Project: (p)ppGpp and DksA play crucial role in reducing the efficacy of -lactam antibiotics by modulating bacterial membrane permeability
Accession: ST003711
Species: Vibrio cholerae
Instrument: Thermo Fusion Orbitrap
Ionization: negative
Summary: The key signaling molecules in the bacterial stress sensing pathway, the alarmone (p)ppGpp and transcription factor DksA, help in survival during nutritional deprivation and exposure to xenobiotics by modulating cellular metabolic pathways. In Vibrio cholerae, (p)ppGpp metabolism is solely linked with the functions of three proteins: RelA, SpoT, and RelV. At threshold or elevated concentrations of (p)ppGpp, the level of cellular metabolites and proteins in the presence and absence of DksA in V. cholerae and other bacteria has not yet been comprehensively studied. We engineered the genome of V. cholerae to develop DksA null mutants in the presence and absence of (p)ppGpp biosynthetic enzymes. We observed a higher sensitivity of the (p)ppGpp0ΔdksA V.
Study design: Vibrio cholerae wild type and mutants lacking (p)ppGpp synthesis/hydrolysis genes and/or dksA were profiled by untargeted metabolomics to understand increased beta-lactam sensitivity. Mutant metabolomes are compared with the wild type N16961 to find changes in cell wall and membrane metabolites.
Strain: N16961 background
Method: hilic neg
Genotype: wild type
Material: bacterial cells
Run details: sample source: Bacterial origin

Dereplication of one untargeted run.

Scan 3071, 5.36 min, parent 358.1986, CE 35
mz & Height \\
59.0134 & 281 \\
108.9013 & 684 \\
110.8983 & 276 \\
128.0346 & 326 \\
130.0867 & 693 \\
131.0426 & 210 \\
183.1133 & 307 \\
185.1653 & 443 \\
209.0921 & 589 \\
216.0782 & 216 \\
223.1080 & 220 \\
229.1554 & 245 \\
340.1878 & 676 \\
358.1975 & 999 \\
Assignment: Main product ions: 340.1878 C16H26N3O5-, 209.0921 C10H13N2O3-, 185.1653 C10H21N2O-, 183.1133 C9H15N2O2-, 130.0867 C6H12NO2-, 128.0346 C5H6NO3-. Ion C16H28N3O6-, likely [M-H]- of C16H29N3O6; structure open. (p = 0.98).
Possible structures for C16H29N3O6 [M-H]- (probability): 0.06 Glu-Val-Ile, CCC(C)C(NC(=O)C(NC(=O)C(N)CCC(=O)O)C(C)C)C(=O)O; 0.04 Glu-Val-Leu, CC(C)CC(NC(=O)C(NC(=O)C(N)CCC(=O)O)C(C)C)C(=O)O; 0.90 something else

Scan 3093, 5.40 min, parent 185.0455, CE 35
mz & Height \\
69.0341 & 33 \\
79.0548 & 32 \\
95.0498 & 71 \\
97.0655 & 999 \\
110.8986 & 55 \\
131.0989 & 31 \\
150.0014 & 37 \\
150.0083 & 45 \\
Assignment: Peaks explained: 97.0655 C6H9O-, 95.0498 C6H7O-. Ion C8H9O5-, likely [M-H]- of C8H10O5; structure open. (p = 0.96).
Possible structures for C8H10O5 [M-H]- (probability): 0.10 3-(2-hydroxy-4-methyl-5-oxo-2H-furan-3-yl)propanoic acid, CC1=C(CCC(=O)O)C(O)OC1=O; 0.90 something else

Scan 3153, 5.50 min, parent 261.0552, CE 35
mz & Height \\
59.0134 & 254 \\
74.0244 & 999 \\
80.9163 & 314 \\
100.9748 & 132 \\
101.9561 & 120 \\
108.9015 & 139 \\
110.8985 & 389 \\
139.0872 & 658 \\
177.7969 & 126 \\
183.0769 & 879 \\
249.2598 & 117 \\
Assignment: Assigned ions: 183.0769 C8H11N2O3-, 139.0872 C7H11N2O-, 74.0244 C2H4NO2-, 59.0134 C2H3O2-. Ion C9H13N2O5S-, likely [M-H]- of C9H14N2O5S; structure open. Class: Carboxylic acids and derivatives. (p = 0.97).
Possible structures for C9H14N2O5S [M-H]- (probability): 0.13 O=C(O)CNC(=O)C1CCSCC(C(=O)O)N1 (in silico); 0.04 O=C(O)C(CS)NC(=O)C1CCCN1C(=O)O (in silico); 0.83 something else

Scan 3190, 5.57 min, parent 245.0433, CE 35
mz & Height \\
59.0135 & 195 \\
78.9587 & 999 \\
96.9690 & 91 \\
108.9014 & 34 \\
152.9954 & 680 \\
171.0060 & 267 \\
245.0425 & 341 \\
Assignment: Peaks explained: 152.9954 C3H6O5P-, 78.9587 O3P-. Ion formula C6H14O8P-; adduct and structure open. (p = 1.00)

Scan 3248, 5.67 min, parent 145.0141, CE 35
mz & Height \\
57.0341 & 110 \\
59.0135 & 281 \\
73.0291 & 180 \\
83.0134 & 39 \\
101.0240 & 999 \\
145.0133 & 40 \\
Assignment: Fragment formulas: 101.0240 C4H5O3-, 73.0291 C3H5O2-, 59.0135 C2H3O2-, 57.0341 C3H5O-. Ion C5H5O5-, likely [M-H]- of C5H6O5; structure open. (p = 0.98).
Possible structures for C5H6O5 [M-H]- (probability): 0.19 Alpha-ketoglutaric acid, O=C(O)CCC(=O)C(=O)O; 0.06 2-(carboxymethyl)oxirane-2-carboxylic acid, O=C(O)CC1(C(=O)O)CO1; 0.04 5-hydroxy-2,4-dioxopentanoic acid, O=C(CO)CC(=O)C(=O)O; 0.04 oxetane-2,3-dicarboxylic acid, O=C(O)C1COC1C(=O)O; 0.67 something else
